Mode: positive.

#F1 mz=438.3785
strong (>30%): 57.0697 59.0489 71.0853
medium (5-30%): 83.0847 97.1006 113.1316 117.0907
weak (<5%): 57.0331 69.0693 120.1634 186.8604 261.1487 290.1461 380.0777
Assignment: Likely formula C23H48O6 ([M+NH4]+, ion C23H52NO6+). Class: Organooxygen compounds. Estimated probability 0.97. It comes off at 1216 s.
Peak formulas, by exact mass: 117.0907: C6H13O2+ | 113.1316: C8H17+ | 97.1006: C7H13+ | 83.0847: C6H11+ | 71.0853: C5H11+ | 69.0693: C5H9+ | 59.0489: C3H7O+ | 57.0697: C4H9+

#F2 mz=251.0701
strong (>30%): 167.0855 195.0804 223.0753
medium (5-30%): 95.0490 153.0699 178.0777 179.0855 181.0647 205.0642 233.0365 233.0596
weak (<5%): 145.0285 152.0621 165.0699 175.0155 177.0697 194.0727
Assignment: Likely formula C16H10O3 ([M+H]+, ion C16H11O3+). Estimated probability 0.98. It comes off at 1106 s.
Ranked candidates for C16H10O3 [M+H]+: 2-oxo-3-phenylchromene-4-carbaldehyde, O=Cc1c(-c2ccccc2)c(=O)oc2ccccc12, p=18% | 2,3-Diphenylmaleic anhydride, O=C1OC(=O)C(c2ccccc2)=C1c1ccccc1, p=9% | 1-oxo-4-phenylisochromene-3-carbaldehyde, O=Cc1oc(=O)c2ccccc2c1-c1ccccc1, p=5% | O=Cc1ccccc1-c1cc2ccccc2oc1=O (in silico), p=3% | not listed, p=65%
Peak formulas, by exact mass: 233.0596: C16H9O2+ | 223.0753: C15H11O2+ | 205.0642: C15H9O+ | 195.0804: C14H11O+ | 181.0647: C13H9O+ | 179.0855: C14H11+ | 178.0777: C14H10+• | 167.0855: C13H11+ | 153.0699: C12H9+ | 145.0285: C9H5O2+

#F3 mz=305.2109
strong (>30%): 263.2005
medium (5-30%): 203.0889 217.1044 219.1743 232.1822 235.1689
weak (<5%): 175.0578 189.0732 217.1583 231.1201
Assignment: The ion is C19H29O3+. Estimated probability 1.00. It comes off at 1121 s.
Ranked candidates for C19H30O4 [M+H-H2O]+: CCOC(=O)CC(O)c1cc(C(C)(C)C)c(O)c(C(C)(C)C)c1 (in silico), p=13% | not listed, p=87%
Peak formulas, by exact mass: 263.2005: C17H27O2+ | 235.1689: C15H23O2+ | 219.1743: C15H23O+ | 217.1583: C15H21O+

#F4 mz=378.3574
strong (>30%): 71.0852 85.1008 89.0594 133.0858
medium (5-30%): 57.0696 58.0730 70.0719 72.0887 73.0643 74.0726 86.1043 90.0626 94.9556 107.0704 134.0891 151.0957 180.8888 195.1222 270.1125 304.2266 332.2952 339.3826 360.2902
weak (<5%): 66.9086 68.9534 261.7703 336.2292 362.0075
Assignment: Likely formula C21H44O4 ([M+NH4]+, ion C21H48NO4+). Class: Organooxygen compounds. Estimated probability 0.90. It comes off at 1191 s.
Ranked candidates for C21H44O4 [M+NH4]+: 2-[2-(2-pentadecoxyethoxy)ethoxy]ethanol, CCCCCCCCCCCCCCCOCCOCCOCCO, p=51% | not listed, p=49%
Peak formulas, by exact mass: 151.0957: C6H15O4+ | 107.0704: C4H11O3+ | 85.1008: C6H13+ | 73.0643: C4H9O+ | 71.0852: C5H11+ | 57.0696: C4H9+

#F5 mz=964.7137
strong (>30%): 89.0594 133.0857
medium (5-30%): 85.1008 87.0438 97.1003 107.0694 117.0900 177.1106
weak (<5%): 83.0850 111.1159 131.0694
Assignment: Likely formula C48H98O17 ([M+NH4]+, ion C48H102NO17+). Estimated probability 0.93. It comes off at 1283 s.
Ranked candidates for C48H98O17 [M+NH4]+: CCCCCCCCCCCCCCCCOCCOCCOCCOCCOCCOCCOCCOCCOCCOCCOCCOCCOCCOCCOCCOCCO, p=30% | not listed, p=70%
Peak formulas, by exact mass: 133.0857: C6H13O3+ | 131.0694: C6H11O3+ | 117.0900: C6H13O2+ | 111.1159: C8H15+ | 107.0694: C4H11O3+ | 97.1003: C7H13+ | 89.0594: C4H9O2+ | 87.0438: C4H7O2+ | 85.1008: C6H13+ | 83.0850: C6H11+

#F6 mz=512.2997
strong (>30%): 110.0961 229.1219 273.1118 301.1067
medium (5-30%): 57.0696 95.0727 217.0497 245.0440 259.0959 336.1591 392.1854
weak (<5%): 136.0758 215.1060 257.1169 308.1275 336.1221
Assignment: Level 4: C30H42NO6+. It comes off at 1206 s.
Peak formulas, by exact mass: 336.1591: C21H22NO3+ | 301.1067: C17H17O5+ | 273.1118: C16H17O4+ | 259.0959: C15H15O4+ | 245.0440: C13H9O5+ | 229.1219: C15H17O2+ | 217.0497: C12H9O4+ | 136.0758: C8H10NO+ | 110.0961: C7H12N+ | 57.0696: C4H9+

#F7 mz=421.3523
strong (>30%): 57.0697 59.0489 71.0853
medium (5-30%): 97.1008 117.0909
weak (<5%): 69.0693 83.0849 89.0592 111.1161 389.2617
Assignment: Likely formula C23H48O6 ([M+H]+, ion C23H49O6+). Estimated probability 0.98. It comes off at 1214 s.
Ranked candidates for C23H48O6 [M+H]+: CCCCCCCCOCC(C)OCC(C)OCC(C)OCC(C)OCC(C)O (in silico), p=8% | CCCCCCCCOC(C)COC(C)COC(C)COC(C)COC(C)CO, p=6% | CCCCC(CC)COCC(C)OCC(C)OCC(C)OCC(C)OCC(C)O (in silico), p=6% | CCCCC(CC)COC(C)COC(C)COC(C)COC(C)COC(C)CO, p=3% | not listed, p=77%
Peak formulas, by exact mass: 117.0909: C6H13O2+ | 111.1161: C8H15+ | 97.1008: C7H13+ | 71.0853: C5H11+ | 69.0693: C5H9+ | 59.0489: C3H7O+ | 57.0697: C4H9+

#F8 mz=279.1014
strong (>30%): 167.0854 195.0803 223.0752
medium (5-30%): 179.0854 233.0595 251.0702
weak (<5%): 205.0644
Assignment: The ion is C18H15O3+. Estimated probability 1.00. It comes off at 1106 s.
Peak formulas, by exact mass: 251.0702: C16H11O3+ | 233.0595: C16H9O2+ | 223.0752: C15H11O2+ | 205.0644: C15H9O+ | 195.0803: C14H11O+ | 179.0854: C14H11+ | 167.0854: C13H11+

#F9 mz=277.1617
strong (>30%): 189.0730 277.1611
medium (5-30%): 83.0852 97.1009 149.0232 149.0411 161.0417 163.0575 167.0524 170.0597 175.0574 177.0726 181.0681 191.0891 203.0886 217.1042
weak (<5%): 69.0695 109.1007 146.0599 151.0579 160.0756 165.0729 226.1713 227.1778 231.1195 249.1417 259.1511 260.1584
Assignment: The ion is C17H25OS+. Estimated probability 0.91. It comes off at 1035 s.
Peak formulas, by exact mass: 277.1611: C17H25OS+ precursor | 259.1511: C17H23S+ | 231.1195: C15H19S+ | 226.1713: C17H22+• | 217.1042: C14H17S+ | 203.0886: C13H15S+ | 191.0891: C12H15S+ | 189.0730: C12H13S+ | 181.0681: C10H13OS+ | 177.0726: C11H13S+ | 175.0574: C11H11S+ | 167.0524: C9H11OS+ | 165.0729: C10H13S+ | 163.0575: C10H11S+ | 161.0417: C10H9S+ | 151.0579: C9H11S+ | 149.0411: C9H9S+ | 109.1007: C8H13+ | 97.1009: C7H13+ | 83.0852: C6H11+ | 69.0695: C5H9+

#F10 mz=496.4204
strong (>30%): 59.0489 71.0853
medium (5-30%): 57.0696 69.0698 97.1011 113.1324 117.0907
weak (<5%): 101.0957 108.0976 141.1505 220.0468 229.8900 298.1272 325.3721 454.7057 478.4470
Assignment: Likely formula C26H54O7 ([M+NH4]+, ion C26H58NO7+). Estimated probability 0.94. It comes off at 1241 s.
Ranked candidates for C26H54O7 [M+NH4]+: CCCCCCCCOCC(C)OCC(C)OCC(C)OCC(C)OCC(C)OCC(C)O (in silico), p=14% | CCCCC(CC)COCC(C)OCC(C)OCC(C)OCC(C)OCC(C)OCC(C)O (in silico), p=6% | CCCCCCCCOC(C)COC(C)COC(C)COC(C)COC(C)COC(C)CO, p=4% | not listed, p=76%
Peak formulas, by exact mass: 117.0907: C6H13O2+ | 113.1324: C8H17+ | 97.1011: C7H13+ | 71.0853: C5H11+ | 69.0698: C5H9+ | 59.0489: C3H7O+ | 57.0696: C4H9+

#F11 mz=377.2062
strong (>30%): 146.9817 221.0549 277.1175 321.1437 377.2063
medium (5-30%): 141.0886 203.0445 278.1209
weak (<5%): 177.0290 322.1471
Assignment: Likely formula C16H35O6P ([M+Na]+, ion C16H35NaO6P+). Estimated probability 0.99. It comes off at 1118 s.
Ranked candidates for C16H35O6P [M+Na]+: CCCCOCCOP(=O)(OCCCC)OCCOCCCC (in silico), p=22% | not listed, p=78%
Peak formulas, by exact mass: 377.2063: C16H35NaO6P+ precursor | 321.1437: C12H27NaO6P+ | 277.1175: C10H23NaO5P+ | 221.0549: C6H15NaO5P+ | 203.0445: C6H13NaO4P+ | 177.0290: C4H11NaO4P+ | 146.9817: C2H5NaO4P+ | 141.0886: C6H14NaO2+

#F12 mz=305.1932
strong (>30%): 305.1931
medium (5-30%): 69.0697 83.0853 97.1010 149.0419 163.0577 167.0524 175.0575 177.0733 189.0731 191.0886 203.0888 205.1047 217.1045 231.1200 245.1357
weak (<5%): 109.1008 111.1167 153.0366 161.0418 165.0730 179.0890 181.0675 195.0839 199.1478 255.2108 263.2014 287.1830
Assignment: Tentative composition C19H29OS+. Estimated probability 0.82. It comes off at 1136 s.
Peak formulas, by exact mass: 305.1931: C19H29OS+ precursor | 287.1830: C19H27S+ | 255.2108: C19H27+ | 245.1357: C16H21S+ | 231.1200: C15H19S+ | 217.1045: C14H17S+ | 205.1047: C13H17S+ | 203.0888: C13H15S+ | 199.1478: C15H19+ | 195.0839: C11H15OS+ | 191.0886: C12H15S+ | 189.0731: C12H13S+ | 181.0675: C10H13OS+ | 179.0890: C11H15S+ | 177.0733: C11H13S+ | 175.0575: C11H11S+ | 167.0524: C9H11OS+ | 165.0730: C10H13S+ | 163.0577: C10H11S+ | 161.0418: C10H9S+ | 153.0366: C8H9OS+ | 149.0419: C9H9S+ | 111.1167: C8H15+ | 109.1008: C8H13+ | 97.1010: C7H13+ | 83.0853: C6H11+ | 69.0697: C5H9+

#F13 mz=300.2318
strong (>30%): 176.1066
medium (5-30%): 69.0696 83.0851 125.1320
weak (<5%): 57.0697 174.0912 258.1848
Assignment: The ion is C20H30NO+. Estimated probability 0.97. It comes off at 1205 s.
Peak formulas, by exact mass: 176.1066: C11H14NO+ | 125.1320: C9H17+ | 83.0851: C6H11+ | 69.0696: C5H9+

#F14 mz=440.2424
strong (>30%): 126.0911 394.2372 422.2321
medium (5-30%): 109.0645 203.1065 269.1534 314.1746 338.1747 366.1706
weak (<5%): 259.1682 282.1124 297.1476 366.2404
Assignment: The ion is C26H34NO5+. Estimated probability 0.99. It comes off at 1095 s.
Peak formulas, by exact mass: 422.2321: C26H32NO4+ | 394.2372: C25H32NO3+ | 366.1706: C22H24NO4+ | 338.1747: C21H24NO3+ | 314.1746: C19H24NO3+ | 282.1124: C17H16NO3+ | 269.1534: C18H21O2+ | 203.1065: C13H15O2+ | 126.0911: C7H12NO+ | 109.0645: C7H9O+

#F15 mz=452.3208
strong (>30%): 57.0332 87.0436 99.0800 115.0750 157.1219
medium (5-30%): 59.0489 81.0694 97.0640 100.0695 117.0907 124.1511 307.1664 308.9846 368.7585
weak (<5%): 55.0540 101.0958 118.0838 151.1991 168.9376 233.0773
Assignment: Likely formula C22H42O8 ([M+NH4]+, ion C22H46NO8+). Estimated probability 0.96. It comes off at 1081 s.
Peak formulas, by exact mass: 157.1219: C9H17O2+ | 117.0907: C6H13O2+ | 115.0750: C6H11O2+ | 101.0958: C6H13O+ | 99.0800: C6H11O+ | 97.0640: C6H9O+ | 87.0436: C4H7O2+ | 81.0694: C6H9+ | 59.0489: C3H7O+ | 57.0332: C3H5O+ | 55.0540: C4H7+

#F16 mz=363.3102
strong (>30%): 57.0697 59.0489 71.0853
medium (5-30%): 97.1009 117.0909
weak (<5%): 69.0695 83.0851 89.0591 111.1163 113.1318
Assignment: Likely formula C20H42O5 ([M+H]+, ion C20H43O5+). Estimated probability 0.97. It comes off at 1188 s.
Ranked candidates for C20H42O5 [M+H]+: CCCCC(CC)COCC(C)OCC(C)OCC(C)OCC(C)O, p=17% | CCCCCCCCOCC(C)OCC(C)OCC(C)OCC(C)O, p=14% | 3,6,9,12-Tetraoxatetracosan-1-ol, CCCCCCCCCCCCOCCOCCOCCOCCO, p=7% | 2-[2-[2-(2-octoxypropoxy)propoxy]propoxy]propan-1-ol, CCCCCCCCOC(C)COC(C)COC(C)COC(C)CO, p=4% | CCCCC(CC)COC(C)COC(C)COC(C)COC(C)CO, p=3% | not listed, p=55%
Peak formulas, by exact mass: 117.0909: C6H13O2+ | 113.1318: C8H17+ | 97.1009: C7H13+ | 71.0853: C5H11+ | 59.0489: C3H7O+ | 57.0697: C4H9+

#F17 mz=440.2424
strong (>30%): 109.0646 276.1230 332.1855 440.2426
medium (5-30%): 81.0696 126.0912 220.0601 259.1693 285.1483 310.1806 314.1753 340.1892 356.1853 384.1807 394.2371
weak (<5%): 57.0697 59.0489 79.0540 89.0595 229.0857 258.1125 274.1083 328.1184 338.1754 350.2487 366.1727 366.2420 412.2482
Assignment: The ion is C26H34NO5+. Estimated probability 1.00. It comes off at 1069 s.
Peak formulas, by exact mass: 440.2426: C26H34NO5+ precursor | 412.2482: C25H34NO4+ | 394.2371: C25H32NO3+ | 384.1807: C22H26NO5+ | 366.2420: C24H32NO2+ | 356.1853: C21H26NO4+ | 340.1892: C21H26NO3+ | 338.1754: C21H24NO3+ | 332.1855: C19H26NO4+ | 314.1753: C19H24NO3+ | 310.1806: C20H24NO2+ | 285.1483: C18H21O3+ | 276.1230: C15H18NO4+ | 259.1693: C17H23O2+ | 220.0601: C11H10NO4+ | 126.0912: C7H12NO+ | 109.0646: C7H9O+ | 81.0696: C6H9+ | 79.0540: C6H7+ | 59.0489: C3H7O+

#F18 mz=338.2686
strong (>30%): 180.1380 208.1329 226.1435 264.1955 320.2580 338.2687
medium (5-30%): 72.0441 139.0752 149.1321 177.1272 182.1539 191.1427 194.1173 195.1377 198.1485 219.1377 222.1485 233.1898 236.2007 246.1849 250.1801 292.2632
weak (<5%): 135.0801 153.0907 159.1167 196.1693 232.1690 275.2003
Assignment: Likely formula C20H35NO3 ([M+H]+, ion C20H36NO3+). Estimated probability 0.83. It comes off at 1096 s.
Peak formulas, by exact mass: 338.2687: C20H36NO3+ precursor | 320.2580: C20H34NO2+ | 292.2632: C19H34NO+ | 275.2003: C18H27O2+ | 264.1955: C16H26NO2+ | 250.1801: C15H24NO2+ | 236.2007: C15H26NO+ | 233.1898: C16H25O+ | 226.1435: C12H20NO3+ | 222.1485: C13H20NO2+ | 208.1329: C12H18NO2+ | 198.1485: C11H20NO2+ | 196.1693: C12H22NO+ | 195.1377: C12H19O2+ | 194.1173: C11H16NO2+ | 191.1427: C13H19O+ | 182.1539: C11H20NO+ | 180.1380: C11H18NO+ | 177.1272: C12H17O+ | 153.0907: C9H13O2+ | 149.1321: C11H17+ | 139.0752: C8H11O2+ | 135.0801: C9H11O+ | 72.0441: C3H6NO+

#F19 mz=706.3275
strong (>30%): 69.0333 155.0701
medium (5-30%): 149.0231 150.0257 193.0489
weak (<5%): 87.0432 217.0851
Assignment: Likely formula C32H48O16 ([M+NH4]+, ion C32H52NO16+). This ion alone may not settle the call. Estimated probability 0.92. It comes off at 1120 s.
Peak formulas, by exact mass: 217.0851: C13H13O3+ | 193.0489: C10H9O4+ | 155.0701: C8H11O3+ | 149.0231: C8H5O3+ | 69.0333: C4H5O+

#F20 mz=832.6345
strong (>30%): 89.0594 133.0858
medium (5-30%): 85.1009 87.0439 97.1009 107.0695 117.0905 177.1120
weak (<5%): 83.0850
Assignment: Likely formula C42H86O14 ([M+NH4]+, ion C42H90NO14+). Estimated probability 0.94. It comes off at 1289 s.
Ranked candidates for C42H86O14 [M+NH4]+: CCCCCCCCCCCCCCCCOCCOCCOCCOCCOCCOCCOCCOCCOCCOCCOCCOCCOCCO, p=30% | not listed, p=70%
Peak formulas, by exact mass: 177.1120: C8H17O4+ | 133.0858: C6H13O3+ | 117.0905: C6H13O2+ | 107.0695: C4H11O3+ | 97.1009: C7H13+ | 89.0594: C4H9O2+ | 87.0439: C4H7O2+ | 85.1009: C6H13+ | 83.0850: C6H11+

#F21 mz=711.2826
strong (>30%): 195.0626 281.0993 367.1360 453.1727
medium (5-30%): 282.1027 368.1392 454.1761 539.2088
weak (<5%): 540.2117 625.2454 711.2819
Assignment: The ion is C32H48NaO16+. Estimated probability 0.99. It comes off at 1119 s.
Peak formulas, by exact mass: 711.2819: C32H48NaO16+ precursor | 539.2088: C24H36NaO12+ | 453.1727: C20H30NaO10+ | 367.1360: C16H24NaO8+ | 281.0993: C12H18NaO6+ | 195.0626: C8H12NaO4+

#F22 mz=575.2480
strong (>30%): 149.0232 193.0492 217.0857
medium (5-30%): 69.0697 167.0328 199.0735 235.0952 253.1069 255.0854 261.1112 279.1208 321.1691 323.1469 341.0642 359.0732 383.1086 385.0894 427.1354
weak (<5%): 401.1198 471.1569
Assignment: Likely formula C30H38O11 ([M+H]+, ion C30H39O11+). Estimated probability 0.95. It comes off at 1043 s.
Peak formulas, by exact mass: 341.0642: C18H13O7+ | 321.1691: C18H25O5+ | 261.1112: C15H17O4+ | 255.0854: C12H15O6+ | 253.1069: C13H17O5+ | 235.0952: C13H15O4+ | 217.0857: C13H13O3+ | 193.0492: C10H9O4+ | 167.0328: C8H7O4+ | 149.0232: C8H5O3+ | 69.0697: C5H9+

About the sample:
Source given for the study: environmental samples
Mass spectrometer: Q Exactive
Preparation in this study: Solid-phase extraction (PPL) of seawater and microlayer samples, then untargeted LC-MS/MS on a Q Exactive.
Setting: seaspray mesocosm
Material: filter
Extract: solid-phase extraction (PPL)
Project: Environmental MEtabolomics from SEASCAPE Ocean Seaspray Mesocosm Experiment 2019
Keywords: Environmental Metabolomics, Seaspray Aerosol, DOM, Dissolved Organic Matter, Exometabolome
